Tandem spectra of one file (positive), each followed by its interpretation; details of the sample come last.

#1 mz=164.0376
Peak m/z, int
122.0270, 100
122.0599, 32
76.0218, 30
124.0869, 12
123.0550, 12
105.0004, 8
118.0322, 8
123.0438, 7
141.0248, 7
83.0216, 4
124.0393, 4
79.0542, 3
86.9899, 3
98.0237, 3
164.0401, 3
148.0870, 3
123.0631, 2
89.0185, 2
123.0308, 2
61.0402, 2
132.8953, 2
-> Likely formula C5H9NO3S ([M+H]+, ion C5H10NO3S+). Likely class: Carboxylic acids and derivatives. tR 3.0 min.
Chance of each structure for C5H9NO3S [M+H]+: N-acetyl-l-cysteine, CC(=O)NC(CS)C(=O)O, p=0.33 | none of these, p=0.67

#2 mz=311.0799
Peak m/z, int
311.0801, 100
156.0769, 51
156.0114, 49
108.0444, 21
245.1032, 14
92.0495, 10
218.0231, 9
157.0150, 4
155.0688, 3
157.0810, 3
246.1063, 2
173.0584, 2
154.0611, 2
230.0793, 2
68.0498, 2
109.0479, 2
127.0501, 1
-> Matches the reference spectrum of Sulfadimethoxine. Formula C12H14N4O4S, ion [M+H]+, structure COc1cc(NS(=O)(=O)c2ccc(N)cc2)nc(OC)n1. The spectrum does not separate it from Sulfadoxine (COc1ncnc(NS(=O)(=O)c2ccc(N)cc2)c1OC). Belongs to Benzenoids / Benzene and substituted derivatives. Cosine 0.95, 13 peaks. tR 3.0 min.

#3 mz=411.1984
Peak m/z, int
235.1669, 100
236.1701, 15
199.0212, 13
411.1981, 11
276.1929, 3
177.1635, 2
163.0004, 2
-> Likely formula C19H32O8 ([M+Na]+, ion C19H32NaO8+). tR 3.1 min.

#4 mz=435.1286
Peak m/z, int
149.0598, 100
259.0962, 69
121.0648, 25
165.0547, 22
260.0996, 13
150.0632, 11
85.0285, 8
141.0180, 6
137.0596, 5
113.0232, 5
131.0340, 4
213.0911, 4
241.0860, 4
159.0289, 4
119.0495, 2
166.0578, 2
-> Likely formula C21H22O10 ([M+H]+, ion C21H23O10+). tR 3.1 min.
Chance of each structure for C21H22O10 [M+H]+: CC(C(=O)c1ccc(OC2OC(C(=O)O)C(O)C(O)C2O)cc1O)c1ccc(O)cc1, p=0.23 | none of these, p=0.77

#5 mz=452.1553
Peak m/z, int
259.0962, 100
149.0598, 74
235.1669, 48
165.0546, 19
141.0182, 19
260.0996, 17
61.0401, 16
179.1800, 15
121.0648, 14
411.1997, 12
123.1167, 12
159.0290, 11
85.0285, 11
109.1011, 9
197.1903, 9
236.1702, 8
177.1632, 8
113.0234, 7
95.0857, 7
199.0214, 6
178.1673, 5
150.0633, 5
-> Likely formula C21H22O10 ([M+NH4]+, ion C21H26NO10+). tR 3.1 min.
Chance of each structure for C21H22O10 [M+NH4]+: CC(C(=O)c1ccc(OC2OC(C(=O)O)C(O)C(O)C2O)cc1O)c1ccc(O)cc1, p=0.15 | O=C(CCc1ccccc1O)c1cc(O)ccc1OC1OC(C(=O)O)C(O)C(O)C1O, p=0.05 | O=C(CCc1ccccc1O)c1cc(OC2OC(C(=O)O)C(O)C(O)C2O)ccc1O, p=0.04 | none of these, p=0.76

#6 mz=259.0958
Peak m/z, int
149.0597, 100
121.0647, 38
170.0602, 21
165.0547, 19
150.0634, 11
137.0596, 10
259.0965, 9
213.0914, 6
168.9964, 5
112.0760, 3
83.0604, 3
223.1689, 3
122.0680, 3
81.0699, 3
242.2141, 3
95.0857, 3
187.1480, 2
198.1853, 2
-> Best structure, with high confidence: O-Desmethylangolensin, CC(C(=O)c1ccc(O)cc1O)c1ccc(O)cc1 (C15H14O4, [M+H]+). Likely class: Stilbenes. tR 3.1 min.
Chance of each structure for C15H14O4 [M+H]+: O-Desmethylangolensin, CC(C(=O)c1ccc(O)cc1O)c1ccc(O)cc1, p=0.94 | none of these, p=0.06

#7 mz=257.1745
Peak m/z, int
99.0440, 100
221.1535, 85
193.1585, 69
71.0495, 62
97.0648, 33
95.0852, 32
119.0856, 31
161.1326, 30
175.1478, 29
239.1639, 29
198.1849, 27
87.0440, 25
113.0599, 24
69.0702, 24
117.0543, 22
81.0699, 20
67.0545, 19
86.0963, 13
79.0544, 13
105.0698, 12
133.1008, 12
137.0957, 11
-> Formula only (level 4): ion C14H25O4+; adduct uncertain. tR 3.1 min.

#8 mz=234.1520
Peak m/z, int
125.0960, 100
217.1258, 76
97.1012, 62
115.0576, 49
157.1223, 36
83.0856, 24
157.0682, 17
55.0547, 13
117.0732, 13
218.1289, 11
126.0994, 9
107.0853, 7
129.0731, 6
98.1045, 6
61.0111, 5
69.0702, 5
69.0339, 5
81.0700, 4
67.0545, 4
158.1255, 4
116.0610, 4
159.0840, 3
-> Likely formula C11H20O2S ([M+NH4]+, ion C11H24NO2S+). tR 3.1 min.

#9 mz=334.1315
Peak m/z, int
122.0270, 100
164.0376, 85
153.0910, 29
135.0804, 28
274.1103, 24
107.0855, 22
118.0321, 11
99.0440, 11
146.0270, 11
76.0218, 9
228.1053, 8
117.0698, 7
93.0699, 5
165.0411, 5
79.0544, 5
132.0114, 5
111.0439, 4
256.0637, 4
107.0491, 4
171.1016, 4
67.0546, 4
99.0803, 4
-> Likely formula C14H23NO6S ([M+H]+, ion C14H24NO6S+). Likely class: Carboxylic acids and derivatives. tR 3.2 min.
Chance of each structure for C14H23NO6S [M+H]+: CC(=O)NC(CSC1CC(=O)OC1CCCCCO)C(=O)O, p=0.08 | CCCCC(O)C1OC(=O)CC1SCC(NC(C)=O)C(=O)O (in silico), p=0.03 | none of these, p=0.89

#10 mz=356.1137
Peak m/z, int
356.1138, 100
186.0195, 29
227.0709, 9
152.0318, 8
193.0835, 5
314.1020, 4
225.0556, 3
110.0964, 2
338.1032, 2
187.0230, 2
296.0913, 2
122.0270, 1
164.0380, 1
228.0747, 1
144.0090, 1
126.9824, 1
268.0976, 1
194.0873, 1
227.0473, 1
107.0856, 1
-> Likely formula C14H23NO6S ([M+Na]+, ion C14H23NNaO6S+). Likely class: Carboxylic acids and derivatives. tR 3.2 min.

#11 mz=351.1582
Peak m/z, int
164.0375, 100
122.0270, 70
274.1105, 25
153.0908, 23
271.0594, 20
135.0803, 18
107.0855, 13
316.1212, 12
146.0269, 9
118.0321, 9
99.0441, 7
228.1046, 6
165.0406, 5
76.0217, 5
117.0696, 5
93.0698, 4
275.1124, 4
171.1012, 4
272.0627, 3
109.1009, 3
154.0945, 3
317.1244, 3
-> Likely formula C14H23NO6S ([M+NH4]+, ion C14H27N2O6S+). Likely class: Carboxylic acids and derivatives. tR 3.2 min.

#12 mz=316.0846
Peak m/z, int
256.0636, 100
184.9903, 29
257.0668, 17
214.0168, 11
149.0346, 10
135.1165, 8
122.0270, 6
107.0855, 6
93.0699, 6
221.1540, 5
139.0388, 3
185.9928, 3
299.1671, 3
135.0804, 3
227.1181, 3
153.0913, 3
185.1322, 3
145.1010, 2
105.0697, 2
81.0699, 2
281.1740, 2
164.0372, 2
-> Likely formula C13H17NO6S ([M+H]+, ion C13H18NO6S+). tR 3.2 min.
Chance of each structure for C13H17NO6S [M+H]+: 4-[(2-methoxy-2-oxoethyl)-propylsulfamoyl]benzoic acid, CCCN(CC(=O)OC)S(=O)(=O)c1ccc(C(=O)O)cc1, p=0.16 | 4-[2-carboxyethyl(propyl)sulfamoyl]benzoic acid, CCCN(CCC(=O)O)S(=O)(=O)c1ccc(C(=O)O)cc1, p=0.12 | none of these, p=0.72

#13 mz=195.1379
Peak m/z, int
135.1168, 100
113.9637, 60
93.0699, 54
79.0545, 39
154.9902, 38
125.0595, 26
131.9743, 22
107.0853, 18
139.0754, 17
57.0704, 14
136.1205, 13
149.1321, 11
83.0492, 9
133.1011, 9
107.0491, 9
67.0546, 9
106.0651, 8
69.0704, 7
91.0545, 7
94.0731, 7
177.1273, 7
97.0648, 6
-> The ion is C12H19O2+. tR 3.2 min.

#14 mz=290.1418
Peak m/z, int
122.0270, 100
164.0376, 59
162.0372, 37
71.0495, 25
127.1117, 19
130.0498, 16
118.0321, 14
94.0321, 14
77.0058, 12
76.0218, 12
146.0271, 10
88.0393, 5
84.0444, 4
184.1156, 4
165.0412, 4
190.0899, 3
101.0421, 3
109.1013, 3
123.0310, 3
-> Likely formula C13H23NO4S ([M+H]+, ion C13H24NO4S+). Likely class: Carboxylic acids and derivatives. tR 3.2 min.

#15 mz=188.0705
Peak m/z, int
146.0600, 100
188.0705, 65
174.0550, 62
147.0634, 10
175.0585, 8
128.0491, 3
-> The ion is C11H10NO2+. tR 3.2 min.

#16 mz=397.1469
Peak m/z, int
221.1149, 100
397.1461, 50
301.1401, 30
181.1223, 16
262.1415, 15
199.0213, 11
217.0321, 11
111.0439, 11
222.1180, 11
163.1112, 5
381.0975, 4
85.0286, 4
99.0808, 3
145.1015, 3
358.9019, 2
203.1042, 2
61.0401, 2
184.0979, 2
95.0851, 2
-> Likely formula C17H26O9 ([M+Na]+, ion C17H26NaO9+). tR 3.3 min.

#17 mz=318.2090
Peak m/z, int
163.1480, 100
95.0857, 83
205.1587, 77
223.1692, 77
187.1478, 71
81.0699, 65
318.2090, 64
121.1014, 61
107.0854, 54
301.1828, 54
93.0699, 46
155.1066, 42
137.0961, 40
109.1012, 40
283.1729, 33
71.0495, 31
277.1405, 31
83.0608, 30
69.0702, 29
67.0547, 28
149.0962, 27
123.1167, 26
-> The ion is C16H32NO3S+. tR 3.3 min.

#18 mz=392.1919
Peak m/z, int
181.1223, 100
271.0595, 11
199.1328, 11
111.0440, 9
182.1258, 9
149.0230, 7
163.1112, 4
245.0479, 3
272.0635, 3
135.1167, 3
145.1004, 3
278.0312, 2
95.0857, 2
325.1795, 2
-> Likely formula C17H26O9 ([M+NH4]+, ion C17H30NO9+). tR 3.3 min.

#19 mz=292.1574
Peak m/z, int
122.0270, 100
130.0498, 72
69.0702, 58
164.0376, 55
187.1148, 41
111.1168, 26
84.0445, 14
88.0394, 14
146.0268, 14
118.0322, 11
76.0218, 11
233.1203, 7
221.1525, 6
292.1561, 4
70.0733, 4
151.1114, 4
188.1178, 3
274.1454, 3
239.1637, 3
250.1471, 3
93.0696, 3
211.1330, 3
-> Likely formula C13H25NO4S ([M+H]+, ion C13H26NO4S+). Likely class: Carboxylic acids and derivatives. tR 3.3 min.
Chance of each structure for C13H25NO4S [M+H]+: CCCCCCCC(O)SCC(NC(C)=O)C(=O)O (in silico), p=0.09 | CCCCCC(CCO)SCC(NC(C)=O)C(=O)O (in silico), p=0.03 | none of these, p=0.88

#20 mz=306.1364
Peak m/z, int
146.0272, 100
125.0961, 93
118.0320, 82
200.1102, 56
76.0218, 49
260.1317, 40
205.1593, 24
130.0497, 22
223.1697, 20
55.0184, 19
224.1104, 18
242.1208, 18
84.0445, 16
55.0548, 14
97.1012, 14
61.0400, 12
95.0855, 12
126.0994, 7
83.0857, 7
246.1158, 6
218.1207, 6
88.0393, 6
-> Likely formula C13H23NO5S ([M+H]+, ion C13H24NO5S+). Likely class: Carboxylic acids and derivatives. tR 3.3 min.

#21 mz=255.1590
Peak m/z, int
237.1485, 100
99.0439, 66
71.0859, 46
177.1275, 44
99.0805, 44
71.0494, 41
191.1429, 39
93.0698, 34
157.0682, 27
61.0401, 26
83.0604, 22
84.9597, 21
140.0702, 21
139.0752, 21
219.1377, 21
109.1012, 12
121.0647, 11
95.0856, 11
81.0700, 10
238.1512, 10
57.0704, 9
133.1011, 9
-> The ion is C14H23O4+. tR 3.3 min.

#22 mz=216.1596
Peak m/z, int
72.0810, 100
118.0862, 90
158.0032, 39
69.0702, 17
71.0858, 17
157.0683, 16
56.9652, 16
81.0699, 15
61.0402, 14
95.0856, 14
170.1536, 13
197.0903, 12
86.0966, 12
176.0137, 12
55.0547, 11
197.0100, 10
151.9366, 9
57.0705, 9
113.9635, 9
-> Likely formula C11H21NO3 ([M+H]+, ion C11H22NO3+). Likely class: Carboxylic acids and derivatives. tR 3.3 min.
Chance of each structure for C11H21NO3 [M+H]+: Val-C6:0, CCCCCC(=O)NC(C(=O)O)C(C)C, p=0.14 | none of these, p=0.86

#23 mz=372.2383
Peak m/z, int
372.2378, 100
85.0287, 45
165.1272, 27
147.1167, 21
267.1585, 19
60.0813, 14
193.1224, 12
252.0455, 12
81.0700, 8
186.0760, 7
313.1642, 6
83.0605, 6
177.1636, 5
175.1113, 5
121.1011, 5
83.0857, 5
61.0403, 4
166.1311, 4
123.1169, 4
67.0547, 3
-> acylcarnitine; CAR 12:2;O2; C19H33NO6; [M+H]+. Only the carbons, unsaturation and extra oxygens of the chain are known. tR 3.3 min.

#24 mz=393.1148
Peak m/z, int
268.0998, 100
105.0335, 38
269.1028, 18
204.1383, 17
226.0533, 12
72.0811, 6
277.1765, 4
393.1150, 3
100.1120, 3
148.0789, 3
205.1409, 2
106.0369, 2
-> Likely formula C15H24N2O6S2 ([M+H]+, ion C15H25N2O6S2+). Likely class: Benzene and substituted derivatives. tR 3.3 min.
Chance of each structure for C15H24N2O6S2 [M+H]+: CCCN(CCC)S(=O)(=O)c1ccc(C(=O)NCCS(=O)(=O)O)cc1 (in silico), p=0.23 | none of these, p=0.77

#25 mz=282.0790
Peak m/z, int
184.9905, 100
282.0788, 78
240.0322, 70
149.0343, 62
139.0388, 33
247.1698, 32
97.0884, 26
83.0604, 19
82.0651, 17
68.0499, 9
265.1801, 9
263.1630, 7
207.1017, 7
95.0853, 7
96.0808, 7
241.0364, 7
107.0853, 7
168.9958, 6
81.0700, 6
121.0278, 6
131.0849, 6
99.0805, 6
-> The ion is C13H16NO4S+. tR 3.3 min.

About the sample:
Sample origin: Rattus norvegicus
Acquired on: Q Exactive
Study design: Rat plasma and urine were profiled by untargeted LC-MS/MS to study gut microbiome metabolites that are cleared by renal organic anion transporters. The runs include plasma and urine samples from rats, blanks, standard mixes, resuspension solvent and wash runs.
Preparation in this study: Thermo Q Exactive, C18 reversed-phase UHPLC, positive polarity LC-MS/MS, 5 uL injection.
Material: urine
Method: C18 RP-UHPLC, Q Exactive, positive mode
Keywords: Urine, Plasma, metabolomics
